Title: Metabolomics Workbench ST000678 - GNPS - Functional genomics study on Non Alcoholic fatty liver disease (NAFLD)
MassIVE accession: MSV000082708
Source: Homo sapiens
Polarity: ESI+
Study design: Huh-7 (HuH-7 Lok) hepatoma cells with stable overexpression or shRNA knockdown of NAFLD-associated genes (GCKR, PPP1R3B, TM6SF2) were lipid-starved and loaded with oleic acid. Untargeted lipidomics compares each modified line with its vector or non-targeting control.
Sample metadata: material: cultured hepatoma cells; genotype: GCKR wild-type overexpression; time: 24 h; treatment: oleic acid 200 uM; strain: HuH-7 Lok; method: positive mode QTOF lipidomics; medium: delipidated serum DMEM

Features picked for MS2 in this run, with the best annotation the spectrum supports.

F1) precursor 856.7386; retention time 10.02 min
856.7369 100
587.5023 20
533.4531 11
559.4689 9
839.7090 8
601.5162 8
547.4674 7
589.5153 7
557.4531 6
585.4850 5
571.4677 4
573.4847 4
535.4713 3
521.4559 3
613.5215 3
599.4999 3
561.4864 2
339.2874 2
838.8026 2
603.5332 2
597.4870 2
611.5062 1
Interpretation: Level 3: TG 51:5 | C54H94O6 | [M+NH4]+.
Annotated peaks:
339.2874 = C21H39O3+
521.4559 = C33H61O4+
533.4531 = C34H61O4+
535.4713 = C34H63O4+
557.4531 = C36H61O4+
559.4689 = C36H63O4+
561.4864 = C36H65O4+
573.4847 = C37H65O4+
585.4850 = C38H65O4+
587.5023 = C38H67O4+
589.5153 = C38H69O4+
597.4870 = C39H65O4+
599.4999 = C39H67O4+
601.5162 = C39H69O4+
603.5332 = C39H71O4+
611.5062 = C40H67O4+
613.5215 = C40H69O4+
839.7090 = C54H95O6+ loss of NH3
856.7369 = C54H98NO6+ (precursor)

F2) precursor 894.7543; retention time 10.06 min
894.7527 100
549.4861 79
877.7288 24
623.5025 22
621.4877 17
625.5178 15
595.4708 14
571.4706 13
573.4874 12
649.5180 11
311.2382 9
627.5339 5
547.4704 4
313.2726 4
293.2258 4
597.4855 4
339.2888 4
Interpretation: triacylglycerol; TG 54:7; C57H96O6; [M+NH4]+.
Annotated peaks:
293.2258 = C22H29+
311.2382 = C22H31O+
313.2726 = C19H37O3+
339.2888 = C21H39O3+
547.4704 = C35H63O4+
549.4861 = C35H65O4+
571.4706 = C37H63O4+
573.4874 = C37H65O4+
595.4708 = C39H63O4+
597.4855 = C39H65O4+
621.4877 = C41H65O4+
623.5025 = C41H67O4+
625.5178 = C41H69O4+
627.5339 = C41H71O4+
649.5180 = C43H69O4+
877.7288 = C57H97O6+ loss of NH3
894.7527 = C57H100NO6+ (precursor)

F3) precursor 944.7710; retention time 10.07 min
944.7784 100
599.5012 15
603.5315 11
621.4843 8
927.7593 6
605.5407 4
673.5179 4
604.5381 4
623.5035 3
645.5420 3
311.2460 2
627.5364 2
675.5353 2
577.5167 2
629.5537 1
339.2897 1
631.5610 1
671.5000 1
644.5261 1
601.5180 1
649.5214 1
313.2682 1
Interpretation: The ion is best explained as C61H102NO6+.
Annotated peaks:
339.2897 = C21H39O3+
577.5167 = C37H69O4+
599.5012 = C39H67O4+
601.5180 = C39H69O4+
603.5315 = C39H71O4+
605.5407 = C38H71NO4+•
621.4843 = C41H65O4+
623.5035 = C41H67O4+
629.5537 = C44H71NO+•
644.5261 = C40H70NO5+
645.5420 = C41H73O5+
649.5214 = C43H69O4+
671.5000 = C45H67O4+
673.5179 = C45H69O4+
675.5353 = C45H71O4+
944.7784 = C61H102NO6+ (precursor)

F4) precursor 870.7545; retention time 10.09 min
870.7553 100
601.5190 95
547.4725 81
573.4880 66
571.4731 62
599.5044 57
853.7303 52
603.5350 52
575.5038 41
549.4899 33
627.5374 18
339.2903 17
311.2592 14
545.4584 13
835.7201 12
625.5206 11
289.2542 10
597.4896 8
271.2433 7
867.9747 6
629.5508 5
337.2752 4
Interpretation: Composition C55H100NO6+; not identified further. Likely class: Glycerolipids.
Annotated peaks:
271.2433 = C20H31+
311.2592 = C19H35O3+
337.2752 = C21H37O3+
339.2903 = C21H39O3+
545.4584 = C35H61O4+
547.4725 = C35H63O4+
571.4731 = C37H63O4+
573.4880 = C37H65O4+
575.5038 = C37H67O4+
597.4896 = C39H65O4+
599.5044 = C39H67O4+
601.5190 = C39H69O4+
603.5350 = C39H71O4+
625.5206 = C41H69O4+
627.5374 = C41H71O4+
629.5508 = C41H73O4+
835.7201 = C55H95O5+ loss of H2O + NH3
853.7303 = C55H97O6+ loss of NH3
870.7553 = C55H100NO6+ (precursor)

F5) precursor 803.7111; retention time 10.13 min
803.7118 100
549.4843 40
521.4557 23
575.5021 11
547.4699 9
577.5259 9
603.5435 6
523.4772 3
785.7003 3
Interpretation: Best ion formula, uncertain: C51H95O6+.
Annotated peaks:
521.4557 = C33H61O4+
547.4699 = C35H63O4+
549.4843 = C35H65O4+
575.5021 = C37H67O4+
785.7003 = C51H93O5+ loss of H2O
803.7118 = C51H95O6+ (precursor)

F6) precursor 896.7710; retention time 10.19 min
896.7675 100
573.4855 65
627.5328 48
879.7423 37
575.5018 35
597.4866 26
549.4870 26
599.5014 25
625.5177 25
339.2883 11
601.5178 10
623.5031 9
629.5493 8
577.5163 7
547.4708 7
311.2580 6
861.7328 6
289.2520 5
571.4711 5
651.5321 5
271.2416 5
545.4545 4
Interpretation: Level 3: TG 54:6 | C57H98O6 | [M+NH4]+.
Annotated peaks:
271.2416 = C20H31+
289.2520 = C20H33O+
311.2580 = C19H35O3+
339.2883 = C21H39O3+
545.4545 = C35H61O4+
547.4708 = C35H63O4+
549.4870 = C35H65O4+
571.4711 = C37H63O4+
573.4855 = C37H65O4+
575.5018 = C37H67O4+
577.5163 = C37H69O4+
597.4866 = C39H65O4+
599.5014 = C39H67O4+
601.5178 = C39H69O4+
623.5031 = C41H67O4+
625.5177 = C41H69O4+
627.5328 = C41H71O4+
629.5493 = C41H73O4+
651.5321 = C43H71O4+
861.7328 = C57H97O5+ loss of H2O + NH3
879.7423 = C57H99O6+ loss of NH3
896.7675 = C57H102NO6+ (precursor)

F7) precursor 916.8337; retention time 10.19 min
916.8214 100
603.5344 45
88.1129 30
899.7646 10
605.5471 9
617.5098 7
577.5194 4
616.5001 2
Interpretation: Composition C58H110NO6+; not identified further.
Annotated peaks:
577.5194 = C37H69O4+
603.5344 = C39H71O4+
605.5471 = C39H73O4+
617.5098 = C39H69O5+
916.8214 = C58H110NO6+ (precursor)

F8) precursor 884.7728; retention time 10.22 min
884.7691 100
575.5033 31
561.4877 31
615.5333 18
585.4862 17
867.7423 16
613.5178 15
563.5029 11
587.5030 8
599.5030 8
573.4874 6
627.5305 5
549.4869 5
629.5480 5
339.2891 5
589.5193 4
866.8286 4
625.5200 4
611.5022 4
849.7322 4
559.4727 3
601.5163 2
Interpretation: Lipid: TG 53:5 (C56H98O6, [M+NH4]+).
Annotated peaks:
339.2891 = C21H39O3+
549.4869 = C35H65O4+
559.4727 = C36H63O4+
561.4877 = C36H65O4+
563.5029 = C36H67O4+
573.4874 = C37H65O4+
575.5033 = C37H67O4+
585.4862 = C38H65O4+
587.5030 = C38H67O4+
589.5193 = C38H69O4+
599.5030 = C39H67O4+
601.5163 = C39H69O4+
611.5022 = C40H67O4+
613.5178 = C40H69O4+
615.5333 = C40H71O4+
625.5200 = C41H69O4+
627.5305 = C41H71O4+
629.5480 = C41H73O4+
849.7322 = C56H97O5+ loss of H2O + NH3
867.7423 = C56H99O6+ loss of NH3
884.7691 = C56H102NO6+ (precursor)

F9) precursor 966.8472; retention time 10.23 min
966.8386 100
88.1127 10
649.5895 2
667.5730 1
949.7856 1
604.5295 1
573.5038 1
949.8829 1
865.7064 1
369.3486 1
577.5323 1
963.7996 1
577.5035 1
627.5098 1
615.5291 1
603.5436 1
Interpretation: No annotation.

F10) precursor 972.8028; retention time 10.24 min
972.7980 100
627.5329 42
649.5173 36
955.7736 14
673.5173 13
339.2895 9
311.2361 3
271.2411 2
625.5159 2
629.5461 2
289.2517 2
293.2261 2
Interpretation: Level 3: TG 60:10 | C63H102O6 | [M+NH4]+.
Annotated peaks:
271.2411 = C20H31+
289.2517 = C20H33O+
293.2261 = C22H29+
311.2361 = C22H31O+
339.2895 = C21H39O3+
625.5159 = C41H69O4+
627.5329 = C41H71O4+
629.5461 = C41H73O4+
649.5173 = C43H69O4+
673.5173 = C45H69O4+
955.7736 = C63H103O6+ loss of NH3
972.7980 = C63H106NO6+ (precursor)

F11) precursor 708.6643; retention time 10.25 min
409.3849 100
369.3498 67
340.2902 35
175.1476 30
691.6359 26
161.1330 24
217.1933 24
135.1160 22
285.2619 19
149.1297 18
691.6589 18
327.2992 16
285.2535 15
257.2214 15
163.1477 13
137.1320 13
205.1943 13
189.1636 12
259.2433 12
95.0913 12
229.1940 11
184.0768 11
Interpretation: Fragments are those of a cholesteryl ester. Mass fits CE 21:2, C48H82O2, as [M+NH4]+.
Annotated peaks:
135.1160 = C10H15+
137.1320 = C10H17+
161.1330 = C12H17+
163.1477 = C12H19+
175.1476 = C13H19+
189.1636 = C14H21+
205.1943 = C15H25+
229.1940 = C17H25+
259.2433 = C19H31+
369.3498 = C27H45+
409.3849 = C30H49+
691.6359 = C48H83O2+ loss of NH3
691.6589 = C48H85NO+•

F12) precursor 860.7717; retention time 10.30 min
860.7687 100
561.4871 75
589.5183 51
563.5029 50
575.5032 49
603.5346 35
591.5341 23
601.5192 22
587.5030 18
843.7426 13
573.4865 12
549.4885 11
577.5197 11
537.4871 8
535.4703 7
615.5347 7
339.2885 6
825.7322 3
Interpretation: Lipid: TG 51:3 (C54H98O6, [M+NH4]+).
Annotated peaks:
339.2885 = C21H39O3+
535.4703 = C34H63O4+
537.4871 = C34H65O4+
549.4885 = C35H65O4+
561.4871 = C36H65O4+
563.5029 = C36H67O4+
573.4865 = C37H65O4+
575.5032 = C37H67O4+
577.5197 = C37H69O4+
587.5030 = C38H67O4+
589.5183 = C38H69O4+
591.5341 = C38H71O4+
601.5192 = C39H69O4+
603.5346 = C39H71O4+
615.5347 = C40H71O4+
825.7322 = C54H97O5+ loss of H2O + NH3
843.7426 = C54H99O6+ loss of NH3
860.7687 = C54H102NO6+ (precursor)

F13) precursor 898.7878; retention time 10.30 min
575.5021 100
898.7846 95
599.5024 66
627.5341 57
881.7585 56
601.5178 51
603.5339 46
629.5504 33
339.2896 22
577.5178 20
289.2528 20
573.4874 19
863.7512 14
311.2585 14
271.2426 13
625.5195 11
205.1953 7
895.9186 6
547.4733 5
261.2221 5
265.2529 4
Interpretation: Level 3: TG 54:5 | C57H100O6 | [M+NH4]+.
Annotated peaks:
205.1953 = C15H25+
261.2221 = C18H29O+
265.2529 = C18H33O+
271.2426 = C20H31+
289.2528 = C20H33O+
311.2585 = C19H35O3+
339.2896 = C21H39O3+
547.4733 = C35H63O4+
573.4874 = C37H65O4+
575.5021 = C37H67O4+
577.5178 = C37H69O4+
599.5024 = C39H67O4+
601.5178 = C39H69O4+
603.5339 = C39H71O4+
625.5195 = C41H69O4+
627.5341 = C41H71O4+
629.5504 = C41H73O4+
863.7512 = C57H99O5+ loss of H2O + NH3
881.7585 = C57H101O6+ loss of NH3
898.7846 = C57H104NO6+ (precursor)

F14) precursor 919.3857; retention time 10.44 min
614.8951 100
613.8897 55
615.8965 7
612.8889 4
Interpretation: Unknown.

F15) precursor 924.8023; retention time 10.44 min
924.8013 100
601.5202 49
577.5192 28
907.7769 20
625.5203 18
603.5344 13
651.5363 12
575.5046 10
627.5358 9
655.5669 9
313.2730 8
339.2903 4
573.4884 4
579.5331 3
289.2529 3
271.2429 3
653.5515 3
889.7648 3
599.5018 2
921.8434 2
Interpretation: [M+NH4]+ of TG 56:6, C59H102O6 (rule-based lipid annotation).
Annotated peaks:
271.2429 = C20H31+
289.2529 = C20H33O+
313.2730 = C19H37O3+
339.2903 = C21H39O3+
573.4884 = C37H65O4+
575.5046 = C37H67O4+
577.5192 = C37H69O4+
579.5331 = C37H71O4+
599.5018 = C39H67O4+
601.5202 = C39H69O4+
603.5344 = C39H71O4+
625.5203 = C41H69O4+
627.5358 = C41H71O4+
651.5363 = C43H71O4+
653.5515 = C43H73O4+
655.5669 = C43H75O4+
889.7648 = C59H101O5+ loss of H2O + NH3
907.7769 = C59H103O6+ loss of NH3
924.8013 = C59H106NO6+ (precursor)

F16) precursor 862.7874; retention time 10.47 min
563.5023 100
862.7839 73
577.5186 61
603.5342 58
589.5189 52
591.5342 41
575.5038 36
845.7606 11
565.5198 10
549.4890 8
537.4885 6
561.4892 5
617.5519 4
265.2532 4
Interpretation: Lipid: TG 51:2 (C54H100O6, [M+NH4]+).
Annotated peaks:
265.2532 = C18H33O+
537.4885 = C34H65O4+
549.4890 = C35H65O4+
561.4892 = C36H65O4+
563.5023 = C36H67O4+
565.5198 = C36H69O4+
575.5038 = C37H67O4+
577.5186 = C37H69O4+
589.5189 = C38H69O4+
591.5342 = C38H71O4+
603.5342 = C39H71O4+
617.5519 = C40H73O4+
845.7606 = C54H101O6+ loss of NH3
862.7839 = C54H104NO6+ (precursor)

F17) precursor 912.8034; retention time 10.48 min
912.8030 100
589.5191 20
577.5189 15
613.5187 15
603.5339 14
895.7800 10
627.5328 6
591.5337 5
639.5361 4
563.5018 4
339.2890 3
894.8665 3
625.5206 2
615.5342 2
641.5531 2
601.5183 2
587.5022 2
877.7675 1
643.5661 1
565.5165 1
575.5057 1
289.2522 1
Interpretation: [M+NH4]+ of TG 55:5, C58H102O6 (rule-based lipid annotation). Only the total of carbons and double bonds is known.
Annotated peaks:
289.2522 = C20H33O+
339.2890 = C21H39O3+
563.5018 = C36H67O4+
565.5165 = C36H69O4+
575.5057 = C37H67O4+
577.5189 = C37H69O4+
587.5022 = C38H67O4+
589.5191 = C38H69O4+
591.5337 = C38H71O4+
601.5183 = C39H69O4+
603.5339 = C39H71O4+
613.5187 = C40H69O4+
615.5342 = C40H71O4+
625.5206 = C41H69O4+
627.5328 = C41H71O4+
639.5361 = C42H71O4+
641.5531 = C42H73O4+
643.5661 = C42H75O4+
877.7675 = C58H101O5+ loss of H2O + NH3
912.8030 = C58H106NO6+ (precursor)

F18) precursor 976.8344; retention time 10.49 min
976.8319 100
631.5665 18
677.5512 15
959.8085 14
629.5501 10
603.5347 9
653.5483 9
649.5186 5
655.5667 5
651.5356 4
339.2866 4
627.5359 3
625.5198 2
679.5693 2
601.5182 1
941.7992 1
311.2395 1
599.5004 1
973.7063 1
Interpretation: Level 3: TG 60:8 | C63H106O6 | [M+NH4]+.
Annotated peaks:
599.5004 = C39H67O4+
601.5182 = C39H69O4+
603.5347 = C39H71O4+
625.5198 = C41H69O4+
627.5359 = C41H71O4+
629.5501 = C41H73O4+
631.5665 = C41H75O4+
649.5186 = C43H69O4+
651.5356 = C43H71O4+
653.5483 = C43H73O4+
655.5667 = C43H75O4+
677.5512 = C45H73O4+
679.5693 = C45H75O4+
941.7992 = C63H105O5+ loss of H2O + NH3
959.8085 = C63H107O6+ loss of NH3
976.8319 = C63H110NO6+ (precursor)

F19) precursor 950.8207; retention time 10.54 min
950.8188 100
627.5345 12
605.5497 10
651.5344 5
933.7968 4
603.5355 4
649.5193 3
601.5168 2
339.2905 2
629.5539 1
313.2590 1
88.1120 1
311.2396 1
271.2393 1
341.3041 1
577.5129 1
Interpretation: [M+NH4]+ of TG 58:7, C61H104O6 (rule-based lipid annotation).
Annotated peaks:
88.1120 = C5H14N+
339.2905 = C21H39O3+
341.3041 = C21H41O3+
601.5168 = C39H69O4+
603.5355 = C39H71O4+
605.5497 = C39H73O4+
627.5345 = C41H71O4+
629.5539 = C44H71NO+•
649.5193 = C43H69O4+
651.5344 = C43H71O4+
950.8188 = C61H108NO6+ (precursor)

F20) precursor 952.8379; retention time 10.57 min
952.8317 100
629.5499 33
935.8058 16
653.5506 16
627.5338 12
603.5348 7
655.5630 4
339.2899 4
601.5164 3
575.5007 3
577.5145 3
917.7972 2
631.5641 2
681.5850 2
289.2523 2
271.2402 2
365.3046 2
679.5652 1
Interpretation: triacylglycerol; TG 58:6; C61H106O6; [M+NH4]+. Only the total of carbons and double bonds is known.
Annotated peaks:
271.2402 = C20H31+
289.2523 = C20H33O+
339.2899 = C21H39O3+
365.3046 = C23H41O3+
575.5007 = C37H67O4+
601.5164 = C39H69O4+
603.5348 = C39H71O4+
627.5338 = C41H71O4+
629.5499 = C41H73O4+
631.5641 = C41H75O4+
653.5506 = C43H73O4+
655.5630 = C43H75O4+
679.5652 = C45H75O4+
681.5850 = C45H77O4+
917.7972 = C61H105O5+ loss of H2O + NH3
935.8058 = C61H107O6+ loss of NH3
952.8317 = C61H110NO6+ (precursor)
